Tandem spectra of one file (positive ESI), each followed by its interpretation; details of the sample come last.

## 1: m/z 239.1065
MZ=67.054|INT=4 (C5H7+)
MZ=89.059|INT=4
MZ=103.054|INT=4 (C8H7+)
MZ=105.114|INT=3
MZ=117.069|INT=3
MZ=131.049|INT=6 (C9H7O+)
MZ=145.064|INT=5 (C10H9O+ loss of C6H6O)
MZ=165.069|INT=5 (C13H9+ loss of C3H6O2)
MZ=178.077|INT=18 (C14H10+•)
MZ=181.065|INT=9 (C13H9O+ loss of C3H6O)
MZ=193.101|INT=17 (C15H13+ loss of CH2O2)
MZ=195.080|INT=4 (C14H11O+ loss of C2H4O)
MZ=196.087|INT=10 (C14H12O+•)
MZ=203.085|INT=3 (C16H11+ loss of 2 H2O)
MZ=206.072|INT=19 (C15H10O+•)
MZ=207.075|INT=3
MZ=211.075|INT=83 (C14H11O2+ loss of C2H4)
MZ=211.109|INT=16
MZ=221.096|INT=16 (C16H13O+ loss of H2O)
MZ=224.083|INT=41 (C15H12O2+•)
MZ=231.152|INT=3
MZ=239.106|INT=100 (precursor)
Ion formula C16H15O2+; adduct and structure open. Elutes at 4.1 min.

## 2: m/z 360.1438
MZ=55.018|INT=1
MZ=67.054|INT=1
MZ=79.054|INT=1
MZ=81.070|INT=1
MZ=86.096|INT=1
MZ=93.070|INT=1
MZ=95.085|INT=1
MZ=107.049|INT=1
MZ=107.085|INT=2
MZ=109.065|INT=2
MZ=119.085|INT=1
MZ=121.101|INT=1
MZ=133.101|INT=1
MZ=137.059|INT=1
MZ=191.086|INT=1
MZ=205.101|INT=1
MZ=209.096|INT=3
MZ=211.075|INT=2
MZ=219.080|INT=6 (C16H11O+)
MZ=237.090|INT=60 (C16H13O2+)
MZ=251.106|INT=3
MZ=279.101|INT=24 (C18H15O3+ loss of CH7NO3)
MZ=289.180|INT=2
MZ=297.111|INT=100 (C18H17O4+ loss of CH5NO2)
MZ=325.162|INT=1
MZ=342.170|INT=1
MZ=343.116|INT=3
MZ=343.174|INT=1
Ion formula C19H22NO6+; adduct and structure open. Elutes at 4.7 min.

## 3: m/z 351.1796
MZ=55.054|INT=4 (C4H7+)
MZ=57.034|INT=5 (C3H5O+)
MZ=57.070|INT=43 (C4H9+)
MZ=67.054|INT=11 (C5H7+)
MZ=68.997|INT=1
MZ=81.070|INT=3 (C6H9+)
MZ=83.086|INT=1
MZ=91.054|INT=2
MZ=95.085|INT=11 (C7H11+)
MZ=109.101|INT=10 (C8H13+)
MZ=123.044|INT=16 (C7H7O2+)
MZ=127.111|INT=9 (C8H15O+)
MZ=135.044|INT=2
MZ=137.060|INT=7 (C8H9O2+)
MZ=149.060|INT=1
MZ=151.039|INT=67 (C8H7O3+)
MZ=153.054|INT=4 (C8H9O3+)
MZ=160.051|INT=1
MZ=161.059|INT=9 (C10H9O2+)
MZ=163.039|INT=2
MZ=163.075|INT=2
MZ=165.054|INT=7 (C9H9O3+)
MZ=175.039|INT=2
MZ=177.054|INT=5 (C10H9O3+)
MZ=179.034|INT=3 (C9H7O4+)
MZ=181.049|INT=7 (C9H9O4+)
MZ=189.054|INT=4 (C11H9O3+)
MZ=193.049|INT=7 (C10H9O4+)
MZ=207.065|INT=2
MZ=231.137|INT=6 (C15H19O2+)
MZ=241.121|INT=2
MZ=249.148|INT=60 (C15H21O3+)
MZ=259.132|INT=15 (C16H19O3+ loss of C3H8O3)
MZ=277.143|INT=43 (C16H21O4+ loss of C3H6O2)
MZ=333.169|INT=2
MZ=351.179|INT=100 (precursor)
Ion formula C19H27O6+; adduct and structure open. Elutes at 5.8 min.

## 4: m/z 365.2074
MZ=55.018|INT=7 (C3H3O+)
MZ=55.054|INT=9 (C4H7+)
MZ=57.070|INT=7 (C4H9+)
MZ=67.054|INT=13 (C5H7+)
MZ=69.070|INT=5 (C5H9+)
MZ=70.065|INT=4
MZ=71.049|INT=6 (C4H7O+)
MZ=79.054|INT=7 (C6H7+)
MZ=81.070|INT=15 (C6H9+)
MZ=83.049|INT=9 (C5H7O+)
MZ=83.085|INT=3
MZ=85.065|INT=8 (C5H9O+)
MZ=86.096|INT=100 (C5H12N+)
MZ=91.054|INT=18 (C7H7+)
MZ=93.070|INT=10 (C7H9+)
MZ=95.085|INT=6 (C7H11+)
MZ=97.065|INT=4
MZ=98.060|INT=22 (C5H8NO+)
MZ=99.044|INT=8 (C5H7O2+)
MZ=105.070|INT=6 (C8H9+)
MZ=107.085|INT=4 (C8H11+)
MZ=116.070|INT=15 (C5H10NO2+)
MZ=121.101|INT=5 (C9H13+)
MZ=123.116|INT=3
MZ=125.096|INT=7 (C8H13O+)
MZ=126.055|INT=3
MZ=134.081|INT=83 (C5H12NO3+)
MZ=139.112|INT=9 (C9H15O+)
MZ=147.117|INT=4
MZ=204.138|INT=20 (C13H18NO+)
MZ=207.138|INT=3
MZ=232.132|INT=9 (C14H18NO2+)
MZ=275.201|INT=4
MZ=276.203|INT=4
MZ=293.210|INT=7 (C18H29O3+ loss of CN2O2)
MZ=347.195|INT=22 (C19H27N2O4+ loss of H2O)
Best formula C19H28N2O5 as [M+H]+; not identified further. Elutes at 5.0 min.

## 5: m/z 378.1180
MZ=56.049|INT=11
MZ=70.065|INT=32
MZ=76.010|INT=6
MZ=86.096|INT=45
MZ=88.039|INT=9
MZ=91.054|INT=7 (C7H7+)
MZ=107.049|INT=11 (C7H7O+)
MZ=116.071|INT=10
MZ=123.044|INT=100 (C7H7O2+)
MZ=126.021|INT=8
MZ=141.102|INT=7
MZ=150.059|INT=7
MZ=161.059|INT=35 (C10H9O2+)
MZ=181.062|INT=8
MZ=200.139|INT=13
MZ=201.123|INT=14
MZ=205.065|INT=15 (C15H9O+)
MZ=212.102|INT=8
MZ=221.045|INT=7 (C11H9O5+)
MZ=223.074|INT=21 (C15H11O2+)
MZ=224.204|INT=7
MZ=233.058|INT=9
MZ=251.069|INT=44
MZ=255.063|INT=15
MZ=263.069|INT=25 (C17H11O3+)
MZ=269.080|INT=55 (C16H13O4+)
MZ=279.064|INT=52 (C17H11O4+ loss of CH9NO4)
MZ=281.080|INT=32 (C17H13O4+ loss of CH7NO4)
MZ=297.075|INT=35 (C17H13O5+ loss of CH7NO3)
MZ=305.925|INT=7
MZ=325.070|INT=26 (C18H13O6+ loss of 2 H2O + NH3)
MZ=337.846|INT=7
MZ=343.079|INT=65 (C18H15O7+ loss of H2O + NH3)
Ion formula C18H20NO8+; adduct and structure open. Elutes at 3.7 min.

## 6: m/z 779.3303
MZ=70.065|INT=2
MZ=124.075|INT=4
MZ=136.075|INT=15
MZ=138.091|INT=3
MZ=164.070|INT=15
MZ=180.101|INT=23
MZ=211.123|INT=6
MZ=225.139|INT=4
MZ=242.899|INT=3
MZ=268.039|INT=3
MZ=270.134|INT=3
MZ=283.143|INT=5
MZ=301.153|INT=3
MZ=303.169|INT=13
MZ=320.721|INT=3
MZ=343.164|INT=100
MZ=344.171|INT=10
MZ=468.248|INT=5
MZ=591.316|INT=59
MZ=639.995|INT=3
Unknown. Elutes at 5.4 min.

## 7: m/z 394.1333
MZ=60.044|INT=31 (C2H6NO+)
MZ=68.049|INT=12 (C4H6N+)
MZ=79.054|INT=23 (C6H7+)
MZ=80.049|INT=13 (C5H6N+)
MZ=81.033|INT=18 (C5H5O+)
MZ=84.044|INT=25 (C4H6NO+)
MZ=85.028|INT=24 (C4H5O2+)
MZ=86.096|INT=13 (C5H12N+)
MZ=95.049|INT=13 (C6H7O+)
MZ=96.044|INT=19 (C5H6NO+)
MZ=98.060|INT=13 (C5H8NO+)
MZ=106.065|INT=25 (C7H8N+)
MZ=107.049|INT=13 (C7H7O+)
MZ=122.060|INT=38 (C7H8NO+)
MZ=123.044|INT=22 (C7H7O2+)
MZ=132.044|INT=25 (C8H6NO+)
MZ=133.029|INT=14 (C8H5O2+)
MZ=134.060|INT=34 (C8H8NO+)
MZ=135.044|INT=15 (C8H7O2+)
MZ=136.039|INT=66 (C7H6NO2+)
MZ=138.054|INT=32 (C7H8NO2+)
MZ=150.055|INT=72 (C8H8NO2+)
MZ=151.039|INT=68 (C8H7O3+)
MZ=160.039|INT=23 (C9H6NO2+)
MZ=178.049|INT=78 (C9H8NO3+)
MZ=179.034|INT=100 (C9H7O4+)
MZ=182.044|INT=78 (C8H8NO4+)
MZ=196.060|INT=65 (C9H10NO4+)
MZ=197.044|INT=17 (C9H9O5+)
MZ=220.060|INT=16
MZ=238.070|INT=63
MZ=256.081|INT=34 (C11H14NO6+)
MZ=298.091|INT=60 (C13H16NO7+ loss of C2H8O4)
MZ=316.102|INT=97 (C13H18NO8+ loss of C2H6O3)
MZ=358.112|INT=81 (C15H20NO9+ loss of 2 H2O)
MZ=376.123|INT=57 (C15H22NO10+ loss of H2O)
Ion formula C15H24NO11+; adduct and structure open. Elutes at 3.2 min.

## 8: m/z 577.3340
MZ=70.065|INT=22 (C4H8N+)
MZ=72.081|INT=20 (C4H10N+)
MZ=83.060|INT=7 (C4H7N2+)
MZ=84.044|INT=64 (C4H6NO+)
MZ=86.096|INT=79 (C5H12N+)
MZ=89.071|INT=8 (C3H9N2O+)
MZ=95.117|INT=5
MZ=101.071|INT=100 (C4H9N2O+)
MZ=106.092|INT=4
MZ=108.978|INT=5
MZ=110.071|INT=10 (C5H8N3+)
MZ=120.080|INT=31 (C8H10N+)
MZ=121.028|INT=6 (C7H5O2+)
MZ=138.091|INT=6 (C8H12NO+)
MZ=157.133|INT=12 (C8H17N2O+)
MZ=166.086|INT=16 (C9H12NO2+)
MZ=176.996|INT=5
MZ=182.128|INT=17 (C9H16N3O+)
MZ=183.112|INT=12 (C9H15N2O2+)
MZ=185.128|INT=19 (C9H17N2O2+)
MZ=200.102|INT=8 (C8H14N3O3+)
MZ=200.139|INT=8 (C9H18N3O2+)
MZ=213.122|INT=8 (C10H17N2O3+)
MZ=228.134|INT=7 (C10H18N3O3+)
MZ=263.139|INT=6 (C14H19N2O3+)
MZ=299.169|INT=7
MZ=313.186|INT=59 (C14H25N4O4+)
MZ=384.260|INT=12 (C18H34N5O4+)
MZ=397.758|INT=6
MZ=412.256|INT=23
MZ=459.475|INT=5
Likely formula C28H44N6O7 ([M+H]+, ion C28H45N6O7+). Class: Carboxylic acids and derivatives. Elutes at 4.3 min.
Possible structures for C28H44N6O7 [M+H]+ (probability): CCC(C)C(N)C(=O)NC(C)C(=O)NC(CCC(N)=O)C(=O)NC(C(=O)NC(Cc1ccccc1)C(=O)O)C(C)C (in silico) (0.20) | none of these (0.80)

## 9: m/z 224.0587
MZ=55.018|INT=4
MZ=56.942|INT=3
MZ=58.065|INT=21 (C3H8N+)
MZ=59.049|INT=8 (C3H7O+)
MZ=60.081|INT=14 (C3H10N+)
MZ=71.049|INT=76 (C4H7O+)
MZ=73.065|INT=18 (C4H9O+)
MZ=77.038|INT=5 (C6H5+)
MZ=79.054|INT=32 (C6H7+)
MZ=91.054|INT=28 (C7H7+)
MZ=93.070|INT=93 (C7H9+)
MZ=95.049|INT=7 (C6H7O+)
MZ=99.044|INT=30 (C5H7O2+)
MZ=103.054|INT=4
MZ=105.045|INT=5
MZ=108.011|INT=9 (C2H6NO2S+)
MZ=113.964|INT=5 (C3NO2S+)
MZ=119.049|INT=12
MZ=121.065|INT=32
MZ=126.022|INT=100 (C2H8NO3S+ loss of C5H6O2)
MZ=132.960|INT=2
MZ=155.975|INT=5
MZ=156.983|INT=4
MZ=164.037|INT=15 (C5H10NO3S+ loss of C2H4O2)
MZ=165.054|INT=52
MZ=177.955|INT=3
MZ=200.972|INT=4
MZ=206.048|INT=19 (C7H12NO4S+ loss of H2O)
MZ=207.159|INT=3
MZ=224.058|INT=6 (precursor)
Likely formula C7H13NO5S ([M+H]+, ion C7H14NO5S+). Elutes at 4.6 min.

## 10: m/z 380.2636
MZ=55.054|INT=5 (C4H7+)
MZ=57.033|INT=9 (C3H5O+)
MZ=67.054|INT=9 (C5H7+)
MZ=69.070|INT=6 (C5H9+)
MZ=79.054|INT=13 (C6H7+)
MZ=81.070|INT=16 (C6H9+)
MZ=86.096|INT=7
MZ=93.070|INT=9 (C7H9+)
MZ=95.049|INT=5 (C6H7O+)
MZ=95.085|INT=12 (C7H11+)
MZ=97.064|INT=8 (C6H9O+)
MZ=97.101|INT=4 (C7H13+)
MZ=107.049|INT=100 (C7H7O+)
MZ=108.081|INT=27
MZ=109.065|INT=5 (C7H9O+)
MZ=109.101|INT=6 (C8H13+)
MZ=119.085|INT=5 (C9H11+)
MZ=120.011|INT=6
MZ=120.081|INT=11
MZ=121.101|INT=5 (C9H13+)
MZ=123.080|INT=6 (C8H11O+)
MZ=125.096|INT=5 (C8H13O+)
MZ=126.021|INT=4
MZ=135.117|INT=4 (C10H15+)
MZ=150.092|INT=4 (C9H12NO+)
MZ=155.106|INT=7 (C9H15O2+)
MZ=168.101|INT=27 (C9H14NO2+)
MZ=181.049|INT=9 (C9H9O4+)
MZ=200.107|INT=5 (C13H14NO+)
MZ=205.101|INT=4
MZ=214.122|INT=17
MZ=272.126|INT=6
MZ=274.143|INT=36
MZ=275.076|INT=5
MZ=291.194|INT=17 (C18H27O3+ loss of H11NO4)
MZ=309.205|INT=13 (C18H29O4+ loss of H9NO3)
Ion formula C18H38NO7+; adduct and structure open. Elutes at 4.4 min.

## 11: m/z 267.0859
MZ=53.039|INT=2
MZ=55.054|INT=1
MZ=61.029|INT=2
MZ=69.033|INT=11 (C4H5O+)
MZ=77.038|INT=2
MZ=79.054|INT=3
MZ=85.028|INT=2
MZ=93.070|INT=1
MZ=95.049|INT=5 (C6H7O+)
MZ=95.085|INT=2
MZ=97.028|INT=2
MZ=99.044|INT=1
MZ=105.033|INT=100 (C7H5O+)
MZ=105.070|INT=2
MZ=107.049|INT=23 (C7H7O+)
MZ=107.085|INT=1
MZ=109.028|INT=1
MZ=109.102|INT=1
MZ=119.085|INT=2
MZ=121.065|INT=2
MZ=121.101|INT=2
MZ=123.043|INT=1
MZ=127.039|INT=6 (C6H7O3+)
MZ=133.065|INT=7 (C9H9O+)
MZ=133.101|INT=2
MZ=135.080|INT=2
MZ=147.080|INT=5 (C10H11O+)
MZ=159.080|INT=3
MZ=173.096|INT=2
MZ=203.143|INT=2
MZ=231.138|INT=1
MZ=249.149|INT=1
Ion formula C13H15O6+; adduct and structure open. Elutes at 5.0 min.

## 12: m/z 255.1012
MZ=51.077|INT=5
MZ=79.054|INT=5 (C6H7+)
MZ=117.069|INT=8 (C9H9+)
MZ=123.044|INT=8 (C7H7O2+)
MZ=145.064|INT=10 (C10H9O+)
MZ=185.095|INT=7 (C13H13O+ loss of C3H2O2)
MZ=209.095|INT=9 (C15H13O+ loss of CH2O2)
MZ=227.070|INT=82 (C14H11O3+ loss of C2H4)
MZ=227.105|INT=11 (C15H15O2+ loss of CO)
MZ=237.091|INT=7 (C16H13O2+ loss of H2O)
MZ=240.077|INT=14 (C15H12O3+•)
MZ=255.101|INT=100 (precursor)
Ion formula C16H15O3+; adduct and structure open. Elutes at 3.4 min.

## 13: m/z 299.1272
MZ=55.018|INT=2
MZ=57.033|INT=2
MZ=79.054|INT=2
MZ=81.070|INT=2
MZ=93.070|INT=2
MZ=95.085|INT=3
MZ=103.054|INT=3
MZ=107.049|INT=2
MZ=107.086|INT=2
MZ=109.101|INT=2
MZ=119.085|INT=2
MZ=131.049|INT=7 (C9H7O+)
MZ=132.057|INT=3
MZ=145.065|INT=2
MZ=178.077|INT=6
MZ=181.065|INT=2
MZ=193.100|INT=7 (C15H13+)
MZ=195.080|INT=4
MZ=196.088|INT=3
MZ=206.072|INT=8
MZ=211.055|INT=3
MZ=211.075|INT=42 (C14H11O2+ loss of C4H8O2)
MZ=211.109|INT=3
MZ=213.090|INT=16 (C14H13O2+ loss of C4H6O2)
MZ=219.080|INT=2
MZ=221.095|INT=14 (C16H13O+ loss of C2H6O3)
MZ=224.082|INT=12 (C15H12O2+•)
MZ=225.091|INT=2
MZ=237.090|INT=12 (C16H13O2+ loss of C2H6O2)
MZ=239.106|INT=100 (C16H15O2+ loss of C2H4O2)
MZ=253.121|INT=6 (C17H17O2+ loss of CH2O2)
MZ=263.105|INT=2
MZ=263.164|INT=2
MZ=281.115|INT=21 (C18H17O3+ loss of H2O)
MZ=281.140|INT=2
MZ=299.127|INT=13 (precursor)
Ion formula C18H19O4+; adduct and structure open. Elutes at 5.1 min.

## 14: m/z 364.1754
MZ=55.054|INT=6 (C4H7+)
MZ=67.054|INT=6 (C5H7+)
MZ=72.081|INT=64
MZ=81.070|INT=7 (C6H9+)
MZ=95.085|INT=6 (C7H11+)
MZ=99.080|INT=5 (C6H11O+)
MZ=107.049|INT=10 (C7H7O+)
MZ=120.081|INT=9
MZ=123.044|INT=16 (C7H7O2+)
MZ=126.022|INT=6
MZ=152.057|INT=16
MZ=171.149|INT=15
MZ=189.054|INT=12 (C11H9O3+)
MZ=195.080|INT=10 (C14H11O+)
MZ=199.143|INT=17
MZ=205.100|INT=8 (C16H13+)
MZ=211.075|INT=17
MZ=223.075|INT=10
MZ=225.091|INT=16
MZ=233.094|INT=15
MZ=236.082|INT=9
MZ=237.091|INT=7 (C16H13O2+)
MZ=241.085|INT=8
MZ=247.111|INT=6 (C18H15O+)
MZ=249.090|INT=14 (C17H13O2+)
MZ=251.106|INT=76 (C17H15O2+)
MZ=258.098|INT=6 (C11H16NO6+)
MZ=265.121|INT=24 (C18H17O2+ loss of CH9NO4)
MZ=283.097|INT=13 (C17H15O4+ loss of C2H11NO2)
MZ=283.132|INT=100 (C18H19O3+ loss of CH7NO3)
MZ=293.116|INT=12 (C19H17O3+ loss of H9NO3)
MZ=301.105|INT=8
MZ=311.090|INT=13
MZ=311.126|INT=89 (C19H19O4+ loss of 2 H2O + NH3)
MZ=329.099|INT=8
MZ=329.135|INT=7
Ion formula C19H26NO6+; adduct and structure open. Elutes at 4.2 min.

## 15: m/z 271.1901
MZ=55.054|INT=12 (C4H7+)
MZ=67.054|INT=17 (C5H7+)
MZ=69.070|INT=20 (C5H9+)
MZ=73.065|INT=8 (C4H9O+)
MZ=79.054|INT=14 (C6H7+)
MZ=81.070|INT=54 (C6H9+)
MZ=83.085|INT=15 (C6H11+)
MZ=85.065|INT=7 (C5H9O+)
MZ=91.054|INT=12 (C7H7+)
MZ=92.049|INT=14
MZ=93.070|INT=30 (C7H9+)
MZ=95.049|INT=8 (C6H7O+)
MZ=95.085|INT=76 (C7H11+)
MZ=97.065|INT=11 (C6H9O+)
MZ=99.080|INT=8 (C6H11O+)
MZ=105.070|INT=17 (C8H9+)
MZ=107.085|INT=54 (C8H11+)
MZ=108.044|INT=19
MZ=109.101|INT=27 (C8H13+)
MZ=119.086|INT=35 (C9H11+)
MZ=121.101|INT=16 (C9H13+)
MZ=123.117|INT=21 (C9H15+)
MZ=133.101|INT=16 (C10H13+)
MZ=135.116|INT=14 (C10H15+)
MZ=147.116|INT=11 (C11H15+)
MZ=156.011|INT=18
MZ=173.132|INT=15 (C13H17+ loss of C2H10O4)
MZ=175.111|INT=15 (C12H15O+ loss of C3H12O3)
MZ=175.148|INT=22 (C13H19+ loss of C2H8O4)
MZ=205.159|INT=9 (C14H21O+ loss of CH6O3)
MZ=217.122|INT=7
MZ=217.159|INT=20 (C15H21O+ loss of 3 H2O)
MZ=223.169|INT=69 (C14H23O2+ loss of CH4O2)
MZ=235.132|INT=12
MZ=235.169|INT=100 (C15H23O2+ loss of 2 H2O)
MZ=253.179|INT=12 (C15H25O3+ loss of H2O)
Likely formula C15H26O4 ([M+H]+, ion C15H27O4+). Elutes at 4.0 min.
Possible structures for C15H26O4 [M+H]+ (probability): CC1CCC2C(C)(C)CC(C)(CO)C2(O)C1C(=O)O (0.05) | CC1(CO)C(O)CCC2(C)C1CCCC21OCCO1 (0.05) | none of these (0.90)

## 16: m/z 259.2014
MZ=69.070|INT=4 (C5H9+)
MZ=81.070|INT=3
MZ=86.096|INT=100 (C5H12N+)
MZ=93.070|INT=2
MZ=146.117|INT=30 (C7H16NO2+)
MZ=241.047|INT=3
MZ=259.201|INT=10 (precursor)
Likely formula C13H26N2O3 ([M+H]+, ion C13H27N2O3+). Elutes at 4.6 min.

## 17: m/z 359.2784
MZ=55.054|INT=30 (C4H7+)
MZ=57.070|INT=9 (C4H9+)
MZ=67.054|INT=31 (C5H7+)
MZ=69.070|INT=42 (C5H9+)
MZ=79.054|INT=21 (C6H7+)
MZ=81.070|INT=100 (C6H9+)
MZ=83.085|INT=18 (C6H11+)
MZ=85.064|INT=10 (C5H9O+)
MZ=91.054|INT=16 (C7H7+)
MZ=93.070|INT=43 (C7H9+)
MZ=95.049|INT=9
MZ=95.085|INT=67 (C7H11+)
MZ=97.064|INT=13 (C6H9O+)
MZ=97.101|INT=52 (C7H13+)
MZ=105.069|INT=13 (C8H9+)
MZ=107.049|INT=9
MZ=107.085|INT=39 (C8H11+)
MZ=109.101|INT=38 (C8H13+)
MZ=111.117|INT=10
MZ=119.085|INT=13 (C9H11+)
MZ=121.101|INT=33 (C9H13+)
MZ=123.117|INT=54 (C9H15+)
MZ=125.096|INT=16 (C8H13O+)
MZ=131.049|INT=8
MZ=133.100|INT=9
MZ=135.116|INT=21 (C10H15+)
MZ=137.096|INT=9 (C9H13O+)
MZ=137.132|INT=16 (C10H17+)
MZ=139.111|INT=9 (C9H15O+)
MZ=143.107|INT=19
MZ=149.132|INT=31 (C11H17+)
MZ=163.147|INT=12
MZ=185.116|INT=9
MZ=305.247|INT=27 (C20H33O2+ loss of 3 H2O)
MZ=311.254|INT=8
MZ=323.256|INT=10
Level 3: related to FA 18:1;O2, with +C2H4O (+44.0262 Da). Likely C20H38O5, observed as [M+H]+. The link is tentative. Elutes at 5.2 min.

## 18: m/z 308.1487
MZ=55.054|INT=6 (C4H7+)
MZ=70.065|INT=14
MZ=72.081|INT=30
MZ=81.070|INT=8 (C6H9+)
MZ=84.044|INT=4
MZ=84.081|INT=4
MZ=85.022|INT=3
MZ=86.096|INT=24
MZ=91.054|INT=4
MZ=105.069|INT=4
MZ=107.049|INT=6 (C7H7O+)
MZ=119.049|INT=4
MZ=120.080|INT=7
MZ=121.064|INT=4 (C8H9O+)
MZ=123.043|INT=10 (C7H7O2+)
MZ=133.065|INT=23 (C9H9O+)
MZ=137.059|INT=4 (C8H9O2+)
MZ=144.974|INT=3
MZ=145.064|INT=11 (C10H9O+)
MZ=147.043|INT=8 (C9H7O2+)
MZ=163.075|INT=5 (C10H11O2+)
MZ=165.069|INT=4
MZ=175.119|INT=11
MZ=185.095|INT=4 (C13H13O+)
MZ=209.096|INT=5 (C15H13O+ loss of CH9NO4)
MZ=212.083|INT=4
MZ=222.066|INT=5
MZ=227.070|INT=41 (C14H11O3+ loss of C2H11NO2)
MZ=227.105|INT=5
MZ=237.088|INT=6
MZ=240.077|INT=10
MZ=255.101|INT=100 (C16H15O3+ loss of 2 H2O + NH3)
MZ=255.127|INT=7
MZ=272.171|INT=6
MZ=274.186|INT=4
Ion formula C16H22NO5+; adduct and structure open. Elutes at 3.4 min.

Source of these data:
Organism or sample type: Mus musculus
Instrument: Q Exactive
Title: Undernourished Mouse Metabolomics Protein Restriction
